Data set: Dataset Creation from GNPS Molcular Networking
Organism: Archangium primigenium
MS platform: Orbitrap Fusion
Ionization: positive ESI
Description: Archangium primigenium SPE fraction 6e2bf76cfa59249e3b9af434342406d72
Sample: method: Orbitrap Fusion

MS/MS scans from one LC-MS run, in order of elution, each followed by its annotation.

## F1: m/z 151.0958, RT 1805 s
major (30-100%)	45.0334 [C2H5O+] 89.0594 [C4H9O2+ (C2H6O2 lost)] 109.0644
moderate (10-30%)	43.0177 [C2H3O+] 59.0490 [C3H7O+ (C3H8O3 lost)] 107.0852 109.1008 123.0800 123.1165 126.0138
minor (0-10%)	41.0385 [C3H5+] 43.0541 [C3H7+] 57.0697 73.0646 [C4H9O+ (C2H6O3 lost)] 74.0680 81.0696 93.0696 95.0852 105.0695 128.0094 133.1008 151.0958 [precursor]
Result: Ion C6H15O4+, likely [M+H]+ of C6H14O4; structure open. Estimated probability 0.99.
Candidates for C6H14O4 [M+H]+, with the chance of each: Triethylene glycol, OCCOCCOCCO: 29%; none of these: 71%

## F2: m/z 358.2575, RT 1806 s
major (30-100%)	106.0495 [C3H8NO3+]
moderate (10-30%)	60.0442 [C2H6NO+] 88.0390 [C3H6NO2+] 95.0852 [C7H11+] 271.2262 340.2472 [C19H34NO4+ (H2O lost)]
minor (0-10%)	69.0696 [C5H9+] 81.0696 [C6H9+] 83.0853 [C6H11+] 97.1008 [C7H13+] 109.1008 [C8H13+] 111.1164 [C8H15+] 123.1165 [C9H15+] 135.1164 [C10H15+] 207.2100 217.1947 [C16H25+] 235.2047 [C16H27O+] 321.1501 322.1533 339.1609 340.1638 358.2604 [precursor]
Result: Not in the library, but it fragments like 3-hydroxylauroyl serine (CCCCCCCCCC(O)CC(=O)NC(CO)C(=O)O) offset by +54.0470 = +C4H6. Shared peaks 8, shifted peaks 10. Formula C19H35NO5, [M+H]+. The scaffold is a hypothesis.

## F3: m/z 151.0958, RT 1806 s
major (30-100%)	45.0334 [C2H5O+] 89.0594 [C4H9O2+ (C2H6O2 lost)] 109.0644
moderate (10-30%)	43.0177 [C2H3O+] 59.0489 [C3H7O+ (C3H8O3 lost)] 107.0852 109.1008 123.0800 123.1163 126.0138
minor (0-10%)	42.0337 43.0541 [C3H7+] 57.0697 [C4H9+ (C2H6O4 lost)] 73.0645 [C4H9O+ (C2H6O3 lost)] 74.0679 81.0696 93.0695 95.0852 105.0695 128.0094 133.1008 151.0958 [precursor]
Result: Ion C6H15O4+, likely [M+H]+ of C6H14O4; structure open. Estimated probability 0.99.
Candidates for C6H14O4 [M+H]+, with the chance of each: Triethylene glycol, OCCOCCOCCO: 29%; none of these: 71%

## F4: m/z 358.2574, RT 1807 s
major (30-100%)	106.0494 [C3H8NO3+]
moderate (10-30%)	60.0442 [C2H6NO+] 88.0389 [C3H6NO2+] 95.0851 [C7H11+] 271.2262 340.2469 [C19H34NO4+ (H2O lost)]
minor (0-10%)	69.0696 [C5H9+] 81.0696 [C6H9+] 83.0852 [C6H11+] 97.1008 [C7H13+] 109.1008 [C8H13+] 111.1164 [C8H15+] 121.1009 [C9H13+] 135.1164 [C10H15+] 137.1321 [C10H17+] 207.2100 217.1946 [C16H25+] 235.2048 [C16H27O+] 321.1501 322.1525 339.1612 340.1628
Result: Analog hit: 3-hydroxylauroyl serine | CCCCCCCCCC(O)CC(=O)NC(CO)C(=O)O | [M+H]+ | delta +54.0470 | +C4H6. 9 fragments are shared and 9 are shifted. That gives C19H35NO5 ([M+H]+). Treat the relationship as a lead only.

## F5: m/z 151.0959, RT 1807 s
major (30-100%)	45.0333 [C2H5O+] 89.0593 [C4H9O2+ (C2H6O2 lost)] 109.0643
moderate (10-30%)	43.0177 [C2H3O+] 59.0489 [C3H7O+ (C3H8O3 lost)] 107.0850 109.1007 123.0800 123.1163 126.0137
minor (0-10%)	41.0384 [C3H5+] 43.0541 [C3H7+] 73.0645 [C4H9O+ (C2H6O3 lost)] 74.0678 81.0695 93.0695 95.0851 105.0694 110.0673 128.0096 133.1006 151.0960 [precursor]
Result: Ion C6H15O4+, likely [M+H]+ of C6H14O4; structure open. Estimated probability 0.99.
Candidates for C6H14O4 [M+H]+, with the chance of each: Triethylene glycol, OCCOCCOCCO: 29%; none of these: 71%

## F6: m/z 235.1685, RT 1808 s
major (30-100%)	101.0593 [C5H9O2+] 235.1686 [precursor]
moderate (10-30%)	57.0697 [C4H9+] 147.1164 [C11H15+ (C4H8O2 lost)] 159.1163 [C12H15+ (C3H8O2 lost)] 179.1425 [C12H19O+ (C3H4O lost)] 217.1581 [C15H21O+ (H2O lost)]
minor (0-10%)	59.0490 [C3H7O+] 71.0489 [C4H7O+] 107.0851 [C8H11+] 109.1010 [C8H13+] 113.9632 121.1007 [C9H13+] 149.0957 [C10H13O+ (C5H10O lost)] 158.9972 161.0957 [C11H13O+ (C4H10O lost)] 162.9558 175.1474 [C13H19+ (C2H4O2 lost)] 177.1267 [C12H17O+ (C3H6O lost)] 179.1061 [C11H15O2+ (C4H8 lost)] 189.1630 [C14H21+ (CH2O2 lost)] 190.9508
Result: The ion is C15H23O2+. Estimated probability 1.00.

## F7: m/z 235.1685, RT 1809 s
major (30-100%)	101.0593 [C5H9O2+] 235.1686 [precursor]
moderate (10-30%)	57.0697 [C4H9+] 147.1164 [C11H15+ (C4H8O2 lost)] 179.1062 [C11H15O2+ (C4H8 lost)] 179.1425 [C12H19O+ (C3H4O lost)] 217.1579 [C15H21O+ (H2O lost)]
minor (0-10%)	71.0489 [C4H7O+] 87.0437 [C4H7O2+] 95.0852 [C7H11+] 107.0851 [C8H11+] 109.1008 [C8H13+] 133.1008 145.1008 [C11H13+ (C4H10O2 lost)] 149.0956 [C10H13O+ (C5H10O lost)] 158.9974 159.1164 [C12H15+ (C3H8O2 lost)] 162.9557 175.1477 [C13H19+ (C2H4O2 lost)] 177.1268 [C12H17O+ (C3H6O lost)] 189.1630 [C14H21+ (CH2O2 lost)] 219.0466
Result: The ion is C15H23O2+. Estimated probability 1.00.

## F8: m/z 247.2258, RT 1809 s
major (30-100%)	57.0697 [C4H9+] 71.0853 [C5H11+] 85.1009 [C6H13+] 89.0594 107.0699 [C4H11O3+]
moderate (10-30%)	59.0490 [C3H7O+] 219.0899 224.9268 225.0423
minor (0-10%)	69.0698 [C5H9+] 73.0283 [C3H5O2+] 81.0697 [C6H9+] 87.0438 95.0854 [C7H11+] 109.1008 [C8H13+] 119.0854 135.1165 [C10H15+] 149.9607 167.9711 175.0639 193.0746 237.9079
Result: Ion C14H31O3+, likely [M+H]+ of C14H30O3; structure open. Estimated probability 0.99.
Candidates for C14H30O3 [M+H]+, with the chance of each: 2-(2-decoxyethoxy)ethanol, CCCCCCCCCCOCCOCCO: 13%; none of these: 87%

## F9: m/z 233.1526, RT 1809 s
major (30-100%)	57.0697 [C4H9+] 101.0593 [C5H9O2+] 147.1163 [C11H15+ (C4H6O2 lost)] 179.1424 [C12H19O+ (C3H2O lost)] 217.1581
moderate (10-30%)	59.0489 [C3H7O+] 71.0489 [C4H7O+] 107.0852 [C8H11+] 109.1008 [C8H13+] 113.9632 119.0849 [C9H11+] 121.1007 [C9H13+] 133.1008 149.0956 [C10H13O+ (C5H8O lost)] 158.9971 159.1163 [C12H15+ (C3H6O2 lost)] 161.0952 [C11H13O+ (C4H8O lost)] 162.9558 175.1475 [C13H19+ (C2H2O2 lost)] 177.1269 [C12H17O+ (C3H4O lost)] 179.1060 [C11H15O2+ (C4H6 lost)] 189.1631 [C14H21+ (CO2 lost)]
Result: The ion is C15H21O2+. Estimated probability 0.99.

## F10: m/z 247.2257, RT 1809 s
major (30-100%)	57.0697 [C4H9+] 71.0853 [C5H11+] 85.1008 [C6H13+] 89.0594 107.0699 [C4H11O3+]
moderate (10-30%)	59.0490 [C3H7O+] 219.0898 224.9266
minor (0-10%)	69.0697 [C5H9+] 73.0281 [C3H5O2+] 81.0696 84.9596 87.0439 [C4H7O2+] 115.0751 [C6H11O2+] 119.0851 149.9606 194.1335 201.0800 211.1111 211.1325 225.0419 229.1216
Result: Ion C14H31O3+, likely [M+H]+ of C14H30O3; structure open. Estimated probability 0.99.
Candidates for C14H30O3 [M+H]+, with the chance of each: 2-(2-decoxyethoxy)ethanol, CCCCCCCCCCOCCOCCO: 13%; none of these: 87%

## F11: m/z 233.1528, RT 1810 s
major (30-100%)	57.0697 [C4H9+] 101.0593 [C5H9O2+] 147.1164 [C11H15+ (C4H6O2 lost)] 179.1063 [C11H15O2+ (C4H6 lost)] 179.1424 [C12H19O+ (C3H2O lost)] 217.1581
moderate (10-30%)	59.0490 [C3H7O+] 71.0488 [C4H7O+] 109.1008 [C8H13+] 113.9633 121.1006 [C9H13+] 145.1006 [C11H13+ (C4H8O2 lost)] 149.0955 [C10H13O+ (C5H8O lost)] 158.9972 159.1163 [C12H15+ (C3H6O2 lost)] 162.9557 175.1111 [C12H15O+ (C3H6O lost)] 175.1474 [C13H19+ (C2H2O2 lost)] 177.1270 [C12H17O+ (C3H4O lost)] 189.1630 [C14H21+ (CO2 lost)] 199.1476 219.0466
Result: The ion is C15H21O2+. Estimated probability 0.99.

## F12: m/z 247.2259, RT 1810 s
major (30-100%)	57.0697 [C4H9+] 71.0853 [C5H11+] 85.1009 [C6H13+] 89.0594 107.0699 [C4H11O3+]
moderate (10-30%)	59.0490 [C3H7O+] 219.0898 224.9268
minor (0-10%)	69.0698 [C5H9+] 73.0282 [C3H5O2+] 81.0697 [C6H9+] 99.1163 109.1009 [C8H13+] 115.0752 [C6H11O2+] 121.1006 149.9606 175.0637 201.0794 211.1326 225.0424 226.8931 229.1217
Result: Ion C14H31O3+, likely [M+H]+ of C14H30O3; structure open. Estimated probability 0.99.
Candidates for C14H30O3 [M+H]+, with the chance of each: 2-(2-decoxyethoxy)ethanol, CCCCCCCCCCOCCOCCO: 13%; none of these: 87%

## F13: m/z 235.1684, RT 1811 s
major (30-100%)	101.0593 [C5H9O2+] 235.1686 [precursor]
moderate (10-30%)	57.0697 [C4H9+] 147.1164 [C11H15+ (C4H8O2 lost)] 179.1425 [C12H19O+ (C3H4O lost)] 217.1580 [C15H21O+ (H2O lost)]
minor (0-10%)	59.0490 [C3H7O+] 95.0851 [C7H11+] 109.1007 [C8H13+] 121.1008 [C9H13+] 145.1008 [C11H13+ (C4H10O2 lost)] 149.0955 [C10H13O+ (C5H10O lost)] 158.9972 159.1163 [C12H15+ (C3H8O2 lost)] 162.9557 175.1112 [C12H15O+ (C3H8O lost)] 175.1477 [C13H19+ (C2H4O2 lost)] 177.1269 [C12H17O+ (C3H6O lost)] 179.1062 [C11H15O2+ (C4H8 lost)] 189.1632 [C14H21+ (CH2O2 lost)] 199.1474 [C15H19+ (2 H2O lost)] 219.0468
Result: The ion is C15H23O2+. Estimated probability 1.00.

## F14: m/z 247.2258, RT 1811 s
major (30-100%)	57.0697 [C4H9+] 71.0853 [C5H11+] 85.1009 [C6H13+] 89.0594 107.0699 [C4H11O3+]
moderate (10-30%)	59.0489 [C3H7O+] 219.0895 224.9269
minor (0-10%)	69.0697 [C5H9+] 83.0854 [C6H11+] 93.0695 [C7H9+] 97.0645 119.0854 149.9606 175.0637 194.1328 201.0794 203.1386 211.1321 225.0428 229.1217 237.0997
Result: Ion C14H31O3+, likely [M+H]+ of C14H30O3; structure open. Estimated probability 0.98.
Candidates for C14H30O3 [M+H]+, with the chance of each: 2-(2-decoxyethoxy)ethanol, CCCCCCCCCCOCCOCCO: 13%; none of these: 87%

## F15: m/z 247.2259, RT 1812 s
major (30-100%)	57.0697 [C4H9+] 71.0853 [C5H11+] 85.1009 [C6H13+] 89.0594 107.0699 [C4H11O3+]
moderate (10-30%)	59.0490 [C3H7O+] 219.0899 224.9268
minor (0-10%)	69.0697 [C5H9+] 73.0281 [C3H5O2+] 81.0696 [C6H9+] 95.0852 [C7H11+] 115.0751 [C6H11O2+] 149.9607 159.1164 175.0638 203.1384 211.1321 225.0423 226.8930 229.1220 229.1947
Result: Ion C14H31O3+, likely [M+H]+ of C14H30O3; structure open. Estimated probability 0.99.
Candidates for C14H30O3 [M+H]+, with the chance of each: 2-(2-decoxyethoxy)ethanol, CCCCCCCCCCOCCOCCO: 13%; none of these: 87%

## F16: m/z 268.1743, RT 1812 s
major (30-100%)	69.0696 [C5H9+] 73.0282 [C3H5O2+] 83.0852 [C6H11+] 89.0594 [C4H9O2+] 97.1008 [C7H13+]
moderate (10-30%)	55.0540 [C4H7+] 57.0697 [C4H9+] 81.0696 [C6H9+] 95.0852 [C7H11+] 98.9838 107.0851 [C8H11+] 109.1007 [C8H13+] 111.1164 [C8H15+] 133.0855 135.1164 [C10H15+] 161.1320 175.1478 195.1221 [C8H19O5+ (C3H7NO lost)]
minor (0-10%)	59.0489 [C3H7O+] 71.0489 [C4H7O+] 125.0955 [C8H13O+] 231.2097
Result: Ion C11H26NO6+, likely [M+NH4]+ of C11H22O6; structure open. Estimated probability 0.98.

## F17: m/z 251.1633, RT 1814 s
major (30-100%)	59.0490 [C3H7O+]
moderate (10-30%)	73.0282 [C3H5O2+] 73.0645 [C4H9O+] 117.0906 [C6H13O2+] 233.1530 [C15H21O2+ (H2O lost)] 251.1635 [precursor]
minor (0-10%)	57.0333 [C3H5O+] 57.0697 71.0489 [C4H7O+] 81.0696 87.0437 89.0594 101.0594 [C5H9O2+] 107.0851 [C8H11+] 123.0800 [C8H11O+] 131.1062 [C7H15O2+] 147.1166 163.1113 [C11H15O+ (C4H8O2 lost)] 191.1423 [C13H19O+ (C2H4O2 lost)] 195.1135 205.1582 [C14H21O+ (CH2O2 lost)] 215.1422 [C15H19O+ (2 H2O lost)]
Result: The ion is C15H23O3+. Estimated probability 1.00.

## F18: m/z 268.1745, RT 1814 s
major (30-100%)	69.0696 [C5H9+] 73.0282 [C3H5O2+] 83.0852 [C6H11+] 89.0594 [C4H9O2+] 97.1008 [C7H13+]
moderate (10-30%)	55.0541 [C4H7+] 57.0697 [C4H9+] 71.0490 [C4H7O+] 81.0696 [C6H9+] 95.0852 [C7H11+] 98.9838 109.1008 [C8H13+] 111.1164 [C8H15+] 133.0856 133.1008 175.1477 195.1222 [C8H19O5+ (C3H7NO lost)]
minor (0-10%)	107.0851 [C8H11+] 121.1008 [C9H13+] 135.1165 [C10H15+] 147.1163 161.1319
Result: Ion C11H26NO6+, likely [M+NH4]+ of C11H22O6; structure open. Estimated probability 0.98.

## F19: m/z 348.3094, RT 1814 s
major (30-100%)	57.0697 [C4H9+] 71.0853 [C5H11+] 74.0962 85.1010 [C6H13+] 89.0594 101.0593 [C5H9O2+] 133.0856 199.1686
moderate (10-30%)	59.0490 [C3H7O+] 69.0695 [C5H9+] 83.0851 [C6H11+] 95.0854 [C7H11+] 97.1011 [C7H13+] 195.1223 219.8746 275.8314 293.8427 320.8292
minor (0-10%)	87.0439 [C4H7O2+] 99.1166 [C7H15+] 109.1009 [C8H13+] 302.8202
Result: The ion is C19H42NO4+. Estimated probability 0.98.

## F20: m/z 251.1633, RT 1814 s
major (30-100%)	59.0489 [C3H7O+]
moderate (10-30%)	73.0282 [C3H5O2+] 73.0645 [C4H9O+] 117.0906 [C6H13O2+] 233.1528 [C15H21O2+ (H2O lost)] 251.1636 [precursor]
minor (0-10%)	57.0333 [C3H5O+] 71.0489 81.0696 95.0850 99.0800 101.0594 [C5H9O2+] 107.0851 123.0801 [C8H11O+] 131.1062 [C7H15O2+] 147.1161 163.1116 173.1320 [C13H17+ (C2H6O3 lost)] 191.1423 [C13H19O+ (C2H4O2 lost)] 195.1136 205.1579 215.1424 [C15H19O+ (2 H2O lost)]
Result: The ion is C15H23O3+. Estimated probability 1.00.
